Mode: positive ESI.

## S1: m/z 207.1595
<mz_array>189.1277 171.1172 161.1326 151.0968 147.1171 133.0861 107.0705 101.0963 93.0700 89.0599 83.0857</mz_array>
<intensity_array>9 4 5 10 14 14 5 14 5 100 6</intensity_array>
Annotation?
[M+H]+ of C10H22O4: Triethylene glycol monobutyl ether, CCCCOCCOCCOCCO. Class: Organooxygen compounds. Observed at 2.6 min.
Possible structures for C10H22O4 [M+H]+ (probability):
  Triethylene glycol monobutyl ether, CCCCOCCOCCOCCO, p=0.95
  something else, p=0.05
Assigned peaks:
  83.0857 C6H11+
  89.0599 C4H9O2+ (*CCOCCO)
  93.0700 C7H9+
  101.0963 C6H13O+ (*CCOCCCC)
  107.0705 C4H11O3+ (*OCCOCCO)
  133.0861 C6H13O3+ (*CCOCCOCCO)
  151.0968 C6H15O4+ (*OCCOCCOCCO)

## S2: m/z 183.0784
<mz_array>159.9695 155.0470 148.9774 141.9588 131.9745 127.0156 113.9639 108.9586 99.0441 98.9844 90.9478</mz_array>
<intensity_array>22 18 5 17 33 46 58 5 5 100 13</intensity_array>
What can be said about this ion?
[M+H]+ of C6H15O4P: Triethyl phosphate, CCOP(=O)(OCC)OCC. Class: Organic phosphoric acids and derivatives. Observed at 2.6 min.
Possible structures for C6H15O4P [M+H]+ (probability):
  Triethyl phosphate, CCOP(=O)(OCC)OCC, p=0.94
  something else, p=0.06
Assigned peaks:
  98.9844 H4O4P+ loss of C6H12
  127.0156 C2H8O4P+ loss of C4H8
  155.0470 C4H12O4P+ loss of C2H4

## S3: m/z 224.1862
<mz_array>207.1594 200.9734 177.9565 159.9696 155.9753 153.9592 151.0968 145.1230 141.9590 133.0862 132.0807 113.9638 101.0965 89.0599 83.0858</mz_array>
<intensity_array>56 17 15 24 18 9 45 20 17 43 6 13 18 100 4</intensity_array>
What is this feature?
[M+NH4]+ of C10H22O4: Triethylene glycol monobutyl ether, CCCCOCCOCCOCCO. Class: Organooxygen compounds. Observed at 2.6 min.
Possible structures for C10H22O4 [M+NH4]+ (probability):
  Triethylene glycol monobutyl ether, CCCCOCCOCCOCCO, p=0.99
  something else, p=0.01
Assigned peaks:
  83.0858 C6H11+
  89.0599 C4H9O2+ (*CCOCCO)
  101.0965 C6H13O+ (*CCOCCCC)
  145.1230 C8H17O2+ (*CCOCCOCCCC)
  151.0968 C6H15O4+ (*OCCOCCOCCO)
  207.1594 C10H23O4+ loss of NH3

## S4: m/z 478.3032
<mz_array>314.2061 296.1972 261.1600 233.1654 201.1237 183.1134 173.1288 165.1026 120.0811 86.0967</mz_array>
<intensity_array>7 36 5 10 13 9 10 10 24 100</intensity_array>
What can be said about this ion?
Ion C24H40N5O5+, likely [M+H]+ of C24H39N5O5; structure open. Class: Polypeptides. Observed at 2.7 min.
Assigned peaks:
  86.0967 C5H12N+
  120.0811 C8H10N+
  165.1026 C9H13N2O+
  173.1288 C8H17N2O2+
  183.1134 C9H15N2O2+
  201.1237 C9H17N2O3+
  233.1654 C14H21N2O+
  261.1600 C15H21N2O2+
  296.1972 C15H26N3O3+

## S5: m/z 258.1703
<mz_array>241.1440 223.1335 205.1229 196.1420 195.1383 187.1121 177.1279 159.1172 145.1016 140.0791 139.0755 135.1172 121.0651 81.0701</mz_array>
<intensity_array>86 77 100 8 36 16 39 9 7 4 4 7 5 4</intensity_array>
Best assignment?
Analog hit: Isolactarorufin | CC1(C)CC2C(C1)C(C)(O)C13CC1(COC3=O)C2O | [M+NH4]+ | delta -26.0157 | -C2H2. Likely C13H20O4, observed as [M+NH4]+. The formula is firmer than the structure. Observed at 2.8 min.
Assigned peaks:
  81.0701 C6H9+
  121.0651 C8H9O+
  135.1172 C10H15+
  145.1016 C11H13+
  159.1172 C12H15+ loss of CH9NO4
  177.1279 C12H17O+ loss of CH7NO3
  187.1121 C13H15O+ loss of H9NO3
  195.1383 C12H19O2+ loss of CH5NO2
  205.1229 C13H17O2+ loss of 2 H2O + NH3
  223.1335 C13H19O3+ loss of H2O + NH3
  241.1440 C13H21O4+ loss of NH3

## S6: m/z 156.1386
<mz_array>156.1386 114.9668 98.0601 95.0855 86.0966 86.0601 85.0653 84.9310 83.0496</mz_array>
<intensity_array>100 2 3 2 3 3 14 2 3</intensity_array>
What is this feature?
Ion formula C9H18NO+; adduct and structure open. Observed at 3.2 min.
Assigned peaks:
  83.0496 C5H7O+ loss of C4H11N
  85.0653 C5H9O+ loss of C4H9N
  86.0601 C4H8NO+ loss of C5H10
  86.0966 C5H12N+ loss of C4H6O
  95.0855 C7H11+ loss of C2H7NO
  98.0601 C5H8NO+ loss of C4H10
  156.1386 precursor

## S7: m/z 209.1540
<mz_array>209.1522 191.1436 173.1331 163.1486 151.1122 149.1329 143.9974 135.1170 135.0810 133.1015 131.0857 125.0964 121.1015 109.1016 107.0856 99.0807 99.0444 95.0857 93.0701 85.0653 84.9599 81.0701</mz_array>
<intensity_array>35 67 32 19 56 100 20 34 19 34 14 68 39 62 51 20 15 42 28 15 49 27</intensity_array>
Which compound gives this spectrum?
Ion formula C13H21O2+; adduct and structure open. Observed at 3.3 min.
Possible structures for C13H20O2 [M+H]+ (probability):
  CC(=O)C=CC12OC1(C)CCCC2(C)C, p=0.11
  3,3,5-trimethyl-4-[(E)-3-oxobut-1-enyl]cyclohexan-1-one, CC(=O)C=CC1C(C)CC(=O)CC1(C)C, p=0.03
  something else, p=0.86
Assigned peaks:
  81.0701 C6H9+
  85.0653 C5H9O+
  93.0701 C7H9+
  95.0857 C7H11+
  99.0444 C5H7O2+
  99.0807 C6H11O+
  107.0856 C8H11+
  109.1016 C8H13+
  121.1015 C9H13+ loss of C4H8O2
  125.0964 C8H13O+ loss of C5H8O
  131.0857 C10H11+ loss of C3H10O2
  133.1015 C10H13+ loss of C3H8O2
  135.0810 C9H11O+ loss of C4H10O
  135.1170 C10H15+ loss of C3H6O2
  149.1329 C11H17+ loss of C2H4O2
  151.1122 C10H15O+ loss of C3H6O
  163.1486 C12H19+ loss of CH2O2
  173.1331 C13H17+ loss of 2 H2O
  191.1436 C13H19O+ loss of H2O
  209.1522 precursor

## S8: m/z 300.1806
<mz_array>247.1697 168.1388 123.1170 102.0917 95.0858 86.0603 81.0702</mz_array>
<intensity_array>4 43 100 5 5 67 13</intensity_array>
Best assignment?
Ion formula C15H26NO5+; adduct and structure open. Observed at 3.4 min.
Assigned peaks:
  81.0702 C6H9+
  86.0603 C4H8NO+
  95.0858 C7H11+
  102.0917 C5H12NO+
  123.1170 C9H15+
  168.1388 C10H18NO+

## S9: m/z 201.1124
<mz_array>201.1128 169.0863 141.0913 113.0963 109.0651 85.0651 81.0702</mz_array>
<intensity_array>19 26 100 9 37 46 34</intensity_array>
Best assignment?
Ion formula C10H17O4+; adduct and structure open. Observed at 3.4 min.
Assigned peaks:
  81.0702 C6H9+
  85.0651 C5H9O+
  109.0651 C7H9O+ loss of C3H8O3
  113.0963 C7H13O+ loss of C3H4O3
  141.0913 C8H13O2+ loss of C2H4O2
  169.0863 C9H13O3+ loss of CH4O
  201.1128 precursor

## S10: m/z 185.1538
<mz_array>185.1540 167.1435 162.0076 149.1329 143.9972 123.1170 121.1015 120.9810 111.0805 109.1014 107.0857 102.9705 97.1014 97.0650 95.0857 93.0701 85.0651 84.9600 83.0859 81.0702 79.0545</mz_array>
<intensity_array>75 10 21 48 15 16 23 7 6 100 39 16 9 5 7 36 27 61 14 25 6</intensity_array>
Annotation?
Ion C11H21O2+, likely [M+H]+ of C11H20O2; structure open. Observed at 3.5 min.
Assigned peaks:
  79.0545 C6H7+
  81.0702 C6H9+
  83.0859 C6H11+
  85.0651 C5H9O+
  93.0701 C7H9+ loss of C4H12O2
  95.0857 C7H11+ loss of C4H10O2
  97.0650 C6H9O+ loss of C5H12O
  97.1014 C7H13+ loss of C4H8O2
  107.0857 C8H11+ loss of C3H10O2
  109.1014 C8H13+ loss of C3H8O2
  111.0805 C7H11O+ loss of C4H10O
  121.1015 C9H13+ loss of C2H8O2
  123.1170 C9H15+ loss of C2H6O2
  149.1329 C11H17+ loss of 2 H2O
  167.1435 C11H19O+ loss of H2O
  185.1540 precursor

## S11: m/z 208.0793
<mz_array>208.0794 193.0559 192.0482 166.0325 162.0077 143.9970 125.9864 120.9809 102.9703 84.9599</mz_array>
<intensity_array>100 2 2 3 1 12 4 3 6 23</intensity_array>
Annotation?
Unknown. Observed at 3.8 min.

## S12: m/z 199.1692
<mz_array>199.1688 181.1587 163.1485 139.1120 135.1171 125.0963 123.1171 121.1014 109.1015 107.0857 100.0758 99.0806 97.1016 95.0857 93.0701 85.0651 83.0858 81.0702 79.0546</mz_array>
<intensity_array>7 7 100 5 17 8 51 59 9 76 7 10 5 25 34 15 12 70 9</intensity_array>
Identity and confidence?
Ion C12H23O2+, likely [M+H]+ of C12H22O2; structure open. Observed at 3.9 min.
Assigned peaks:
  79.0546 C6H7+
  81.0702 C6H9+
  83.0858 C6H11+
  85.0651 C5H9O+
  93.0701 C7H9+
  95.0857 C7H11+
  97.1016 C7H13+
  99.0806 C6H11O+
  107.0857 C8H11+ loss of C4H12O2
  109.1015 C8H13+ loss of C4H10O2
  121.1014 C9H13+ loss of C3H10O2
  123.1171 C9H15+ loss of C3H8O2
  125.0963 C8H13O+ loss of C4H10O
  135.1171 C10H15+ loss of C2H8O2
  139.1120 C9H15O+ loss of C3H8O
  163.1485 C12H19+ loss of 2 H2O
  181.1587 C12H21O+ loss of H2O
  199.1688 precursor

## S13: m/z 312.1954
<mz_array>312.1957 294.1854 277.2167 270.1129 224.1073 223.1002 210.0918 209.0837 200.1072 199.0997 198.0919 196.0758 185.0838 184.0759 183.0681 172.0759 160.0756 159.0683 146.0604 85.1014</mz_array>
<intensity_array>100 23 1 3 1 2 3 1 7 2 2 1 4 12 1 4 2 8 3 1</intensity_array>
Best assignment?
Ion C20H26NO2+; neutral C20H25NO2, RDBE 9; structure open. Observed at 3.9 min.
Assigned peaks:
  85.1014 C6H13+
  146.0604 C9H8NO+
  159.0683 C10H9NO+•
  160.0756 C10H10NO+
  172.0759 C11H10NO+
  184.0759 C12H10NO+
  185.0838 C12H11NO+•
  196.0758 C13H10NO+
  198.0919 C13H12NO+
  200.1072 C13H14NO+
  210.0918 C14H12NO+
  224.1073 C15H14NO+ loss of C5H12O
  294.1854 C20H24NO+ loss of H2O
  312.1957 precursor

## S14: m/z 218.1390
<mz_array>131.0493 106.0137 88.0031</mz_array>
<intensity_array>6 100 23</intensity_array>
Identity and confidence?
Ion formula C10H20NO4+; adduct and structure open. Observed at 4.0 min.
Assigned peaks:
  88.0031 C2H2NO3+
  106.0137 C2H4NO4+

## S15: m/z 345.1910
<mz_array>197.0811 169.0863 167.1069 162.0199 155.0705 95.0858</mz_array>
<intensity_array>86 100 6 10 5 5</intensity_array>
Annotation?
Best ion formula, uncertain: C17H29O7+. Observed at 4.1 min.
Assigned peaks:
  95.0858 C7H11+
  155.0705 C8H11O3+
  167.1069 C10H15O2+
  169.0863 C9H13O3+
  197.0811 C10H13O4+

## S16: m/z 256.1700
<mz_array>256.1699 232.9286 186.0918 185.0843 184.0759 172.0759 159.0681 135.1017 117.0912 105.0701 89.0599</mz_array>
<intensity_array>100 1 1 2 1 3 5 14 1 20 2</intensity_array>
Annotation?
Ion formula C17H22NO+; adduct and structure open. Observed at 4.1 min.
Assigned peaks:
  105.0701 C8H9+
  159.0681 C10H9NO+•
  172.0759 C11H10NO+ loss of C6H12
  184.0759 C12H10NO+ loss of C5H12
  186.0918 C12H12NO+ loss of C5H10
  256.1699 precursor

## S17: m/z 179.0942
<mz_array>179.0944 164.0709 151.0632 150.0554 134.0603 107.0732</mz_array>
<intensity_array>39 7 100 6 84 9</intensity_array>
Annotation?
Unknown. Observed at 4.3 min.

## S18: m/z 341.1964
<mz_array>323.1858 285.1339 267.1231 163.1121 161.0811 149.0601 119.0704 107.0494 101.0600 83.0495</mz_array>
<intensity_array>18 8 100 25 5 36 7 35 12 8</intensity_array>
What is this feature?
Ion formula C18H29O6+; adduct and structure open. Class: Benzene and substituted derivatives. Observed at 4.3 min.
Assigned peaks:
  83.0495 C5H7O+
  101.0600 C5H9O2+
  107.0494 C7H7O+
  119.0704 C5H11O3+
  149.0601 C9H9O2+
  161.0811 C7H13O4+
  163.1121 C11H15O+
  267.1231 C14H19O5+ loss of C4H10O
  285.1339 C14H21O6+ loss of C4H8
  323.1858 C18H27O5+ loss of H2O

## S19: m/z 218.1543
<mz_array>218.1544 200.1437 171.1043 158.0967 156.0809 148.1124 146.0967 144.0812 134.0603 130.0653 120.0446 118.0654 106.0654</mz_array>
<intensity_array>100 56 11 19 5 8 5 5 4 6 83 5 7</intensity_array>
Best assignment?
Ion C14H20NO+, likely [M+H]+ of C14H19NO; structure open. Observed at 4.4 min.
Assigned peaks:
  106.0654 C7H8N+
  118.0654 C8H8N+
  120.0446 C7H6NO+ loss of C7H14
  130.0653 C9H8N+ loss of C5H12O
  134.0603 C8H8NO+ loss of C6H12
  144.0812 C10H10N+ loss of C4H10O
  146.0967 C10H12N+ loss of C4H8O
  148.1124 C10H14N+ loss of C4H6O
  156.0809 C11H10N+ loss of C3H10O
  158.0967 C11H12N+ loss of C3H8O
  171.1043 C12H13N+•
  200.1437 C14H18N+ loss of H2O
  218.1544 precursor

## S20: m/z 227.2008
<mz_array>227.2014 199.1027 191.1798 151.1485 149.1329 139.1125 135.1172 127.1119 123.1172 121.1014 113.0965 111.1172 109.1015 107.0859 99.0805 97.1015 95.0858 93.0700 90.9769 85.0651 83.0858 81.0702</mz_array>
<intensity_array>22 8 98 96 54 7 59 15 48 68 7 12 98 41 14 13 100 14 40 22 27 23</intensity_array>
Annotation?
Ion formula C14H27O2+; adduct and structure open. Observed at 4.5 min.
Assigned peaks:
  81.0702 C6H9+
  83.0858 C6H11+
  85.0651 C5H9O+
  93.0700 C7H9+
  95.0858 C7H11+
  97.1015 C7H13+
  99.0805 C6H11O+
  107.0859 C8H11+
  109.1015 C8H13+
  111.1172 C8H15+
  113.0965 C7H13O+
  121.1014 C9H13+
  123.1172 C9H15+
  127.1119 C8H15O+
  139.1125 C9H15O+ loss of C5H12O
  149.1329 C11H17+ loss of C3H10O2
  151.1485 C11H19+ loss of C3H8O2
  191.1798 C14H23+ loss of 2 H2O
  227.2014 precursor

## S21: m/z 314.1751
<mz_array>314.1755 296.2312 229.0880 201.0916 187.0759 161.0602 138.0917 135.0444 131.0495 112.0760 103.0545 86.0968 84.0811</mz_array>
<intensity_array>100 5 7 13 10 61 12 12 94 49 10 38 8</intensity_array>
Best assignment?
Ion formula C19H24NO3+; adduct and structure open. Class: Benzodioxoles. Observed at 4.7 min.
Assigned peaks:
  84.0811 C5H10N+
  86.0968 C5H12N+
  103.0545 C8H7+
  112.0760 C6H10NO+
  131.0495 C9H7O+
  135.0444 C8H7O2+
  138.0917 C8H12NO+
  161.0602 C10H9O2+
  187.0759 C12H11O2+
  201.0916 C13H13O2+
  314.1755 precursor

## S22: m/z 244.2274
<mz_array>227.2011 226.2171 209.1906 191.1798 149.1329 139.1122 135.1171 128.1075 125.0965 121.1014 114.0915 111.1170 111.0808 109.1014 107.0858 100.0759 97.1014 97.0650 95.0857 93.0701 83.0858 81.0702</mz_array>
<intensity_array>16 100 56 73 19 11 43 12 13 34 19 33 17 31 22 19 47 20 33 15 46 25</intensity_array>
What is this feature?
Ion formula C14H30NO2+; adduct and structure open. Observed at 4.7 min.
Assigned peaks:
  81.0702 C6H9+
  83.0858 C6H11+
  93.0701 C7H9+
  95.0857 C7H11+
  97.0650 C6H9O+
  97.1014 C7H13+
  100.0759 C5H10NO+
  107.0858 C8H11+
  109.1014 C8H13+
  111.0808 C7H11O+
  111.1170 C8H15+
  114.0915 C6H12NO+
  121.1014 C9H13+
  125.0965 C8H13O+
  128.1075 C7H14NO+
  149.1329 C11H17+ loss of C3H13NO2
  191.1798 C14H23+ loss of 2 H2O + NH3
  209.1906 C14H25O+ loss of H2O + NH3
  226.2171 C14H28NO+ loss of H2O
  227.2011 C14H27O2+ loss of NH3

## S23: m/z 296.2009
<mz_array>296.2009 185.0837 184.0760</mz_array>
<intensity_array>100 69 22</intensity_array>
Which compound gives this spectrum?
The ion is best explained as C20H26NO+. Observed at 4.8 min.
Assigned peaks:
  184.0760 C12H10NO+
  185.0837 C12H11NO+•
  296.2009 precursor

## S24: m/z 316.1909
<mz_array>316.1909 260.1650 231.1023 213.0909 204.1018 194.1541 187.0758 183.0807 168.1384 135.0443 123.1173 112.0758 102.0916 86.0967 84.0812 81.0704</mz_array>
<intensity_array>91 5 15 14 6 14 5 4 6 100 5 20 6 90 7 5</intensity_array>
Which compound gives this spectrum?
Tentative: piperettine (C19H25NO3, [M+H]+), O=C(CCCCC=Cc1ccc2c(c1)OCO2)N1CCCCC1, or a close isomer. Class: Organoheterocyclic compounds > Benzodioxoles. Observed at 4.8 min.
Assigned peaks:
  81.0704 C6H9+
  84.0812 C5H10N+
  86.0967 C5H12N+
  112.0758 C6H10NO+
  135.0443 C8H7O2+
  187.0758 C12H11O2+
  194.1541 C12H20NO+
  213.0909 C14H13O2+
  231.1023 C14H15O3+ loss of C5H11N
  316.1909 precursor

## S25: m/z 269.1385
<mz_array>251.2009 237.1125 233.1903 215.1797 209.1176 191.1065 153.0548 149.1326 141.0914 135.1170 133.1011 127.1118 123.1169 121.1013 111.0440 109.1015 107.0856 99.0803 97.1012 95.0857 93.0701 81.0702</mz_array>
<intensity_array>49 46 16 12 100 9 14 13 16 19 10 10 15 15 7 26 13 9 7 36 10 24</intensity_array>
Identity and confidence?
Ion C14H21O5+, likely [M+H]+ of C14H20O5; structure open. Observed at 4.9 min.
Assigned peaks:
  81.0702 C6H9+
  93.0701 C7H9+
  95.0857 C7H11+
  97.1012 C7H13+
  99.0803 C6H11O+
  107.0856 C8H11+
  109.1015 C8H13+
  111.0440 C6H7O2+
  121.1013 C9H13+
  123.1169 C9H15+
  127.1118 C8H15O+
  133.1011 C10H13+
  135.1170 C10H15+
  141.0914 C8H13O2+
  149.1326 C11H17+
  153.0548 C8H9O3+
  191.1065 C12H15O2+ loss of C2H6O3
  209.1176 C12H17O3+ loss of C2H4O2
  237.1125 C13H17O4+ loss of CH4O

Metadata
Organism or sample type: Homo sapiens
Instrument: Q Exactive
Extract: methanol-water (1:1)
Clinical group: no disease reported
Method: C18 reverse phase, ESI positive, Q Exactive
Material: tooth powder
Title: phase2 1000 teeth
Accession: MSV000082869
